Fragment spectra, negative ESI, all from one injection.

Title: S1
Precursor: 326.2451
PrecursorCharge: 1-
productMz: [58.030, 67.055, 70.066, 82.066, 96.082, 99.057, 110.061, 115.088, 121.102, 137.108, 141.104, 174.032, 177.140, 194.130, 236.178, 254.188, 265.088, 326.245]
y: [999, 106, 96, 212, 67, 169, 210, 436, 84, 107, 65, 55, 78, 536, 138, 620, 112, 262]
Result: Best ion formula, uncertain: C17H32N3O3-. Collision energy 27.5.
Peak assignments: m/z 326.245 precursor; m/z 254.188 C13H24N3O2- (loss of C4H8O); m/z 236.178 C13H22N3O- (loss of C4H10O2); m/z 194.130 C10H16N3O-; m/z 177.140 C11H17N2-; m/z 141.104 C7H13N2O-; m/z 137.108 C8H13N2-; m/z 121.102 C9H13-; m/z 115.088 C5H11N2O-; m/z 110.061 C6H8NO-; m/z 99.057 C4H7N2O-; m/z 96.082 C6H10N-; m/z 82.066 C5H8N-; m/z 70.066 C4H8N-; m/z 67.055 C5H7-; m/z 58.030 C2H4NO-

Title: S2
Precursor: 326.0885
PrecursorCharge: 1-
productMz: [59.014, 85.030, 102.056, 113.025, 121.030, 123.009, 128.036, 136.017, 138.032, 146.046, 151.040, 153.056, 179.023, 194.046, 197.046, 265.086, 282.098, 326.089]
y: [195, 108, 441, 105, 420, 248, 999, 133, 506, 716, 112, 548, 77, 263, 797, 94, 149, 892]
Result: Likely formula C14H17NO8 ([M-H]-, ion C14H16NO8-). Class: Carboxylic acids and derivatives. Collision energy 27.5.
Peak assignments: m/z 326.089 precursor; m/z 282.098 C13H16NO6- (loss of CO2); m/z 197.046 C9H9O5-; m/z 194.046 C9H8NO4-; m/z 153.056 C8H9O3-; m/z 151.040 C8H7O3-; m/z 146.046 C5H8NO4-; m/z 138.032 C7H6O3-•; m/z 136.017 C7H4O3-•; m/z 128.036 C5H6NO3-; m/z 121.030 C7H5O2-; m/z 113.025 C5H5O3-; m/z 102.056 C4H8NO2-; m/z 85.030 C4H5O2-; m/z 59.014 C2H3O2-
Structure candidates for C14H17NO8 [M-H]-, most likely first: COc1cc(C(=O)NC(CCC(=O)O)C(=O)O)cc(OC)c1O (in silico), p=0.21; something else, p=0.79

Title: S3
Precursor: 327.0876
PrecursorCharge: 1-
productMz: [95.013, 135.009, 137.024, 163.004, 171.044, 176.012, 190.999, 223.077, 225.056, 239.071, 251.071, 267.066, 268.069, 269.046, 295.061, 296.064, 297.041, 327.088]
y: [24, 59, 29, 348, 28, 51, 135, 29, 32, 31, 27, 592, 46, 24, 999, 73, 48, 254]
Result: Composition C18H15O6-; not identified further. Collision energy 27.5.
Peak assignments: m/z 327.088 precursor; m/z 297.041 C16H9O6- (loss of C2H6); m/z 295.061 C17H11O5- (loss of CH4O); m/z 267.066 C16H11O4- (loss of C2H4O2)

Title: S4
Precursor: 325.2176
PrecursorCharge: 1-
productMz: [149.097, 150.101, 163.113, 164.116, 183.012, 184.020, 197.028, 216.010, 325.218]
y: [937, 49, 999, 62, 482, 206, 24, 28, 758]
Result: Likely formula C22H30O2 ([M-H]-, ion C22H29O2-). Collision energy 27.5.
Peak assignments: m/z 325.218 precursor; m/z 163.113 C11H15O-; m/z 149.097 C10H13O-
Structure candidates for C22H30O2 [M-H]-, most likely first: Cc1cc(Cc2cc(C)cc(C(C)(C)C)c2O)c(O)c(C(C)C)c1, p=0.19; Cc1cc(Cc2cccc(C(C)(C)C)c2O)c(O)c(C(C)(C)C)c1, p=0.05; Cc1cc(Cc2cc(C(C)(C)C)ccc2O)c(O)c(C(C)(C)C)c1, p=0.04; Cc1cc(O)c(C(C)C)cc1Cc1cc(C(C)(C)C)c(O)cc1C, p=0.03; Cc1cc(C(C)(C)C)cc(Cc2cc(C(C)(C)C)ccc2O)c1O (in silico), p=0.03; something else, p=0.66

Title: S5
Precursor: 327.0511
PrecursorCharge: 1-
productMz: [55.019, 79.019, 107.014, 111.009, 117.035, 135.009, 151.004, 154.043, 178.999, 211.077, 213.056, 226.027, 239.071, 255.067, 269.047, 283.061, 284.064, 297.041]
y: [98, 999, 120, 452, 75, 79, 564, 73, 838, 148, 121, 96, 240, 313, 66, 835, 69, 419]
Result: Likely formula C17H12O7 ([M-H]-, ion C17H11O7-). Collision energy 27.5.
Peak assignments: m/z 297.041 C16H9O6- (loss of CH2O); m/z 283.061 C16H11O5- (loss of CO2); m/z 269.047 C15H9O5- (loss of C2H2O2); m/z 255.067 C15H11O4- (loss of C2O3); m/z 239.071 C15H11O3- (loss of C2O4); m/z 213.056 C13H9O3-; m/z 211.077 C14H11O2-; m/z 117.035 C8H5O-; m/z 111.009 C5H3O3-; m/z 79.019 C5H3O-; m/z 55.019 C3H3O-

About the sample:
Species named by the depositors: Scutellaria barbata
Acquired on: Q Exactive
Title: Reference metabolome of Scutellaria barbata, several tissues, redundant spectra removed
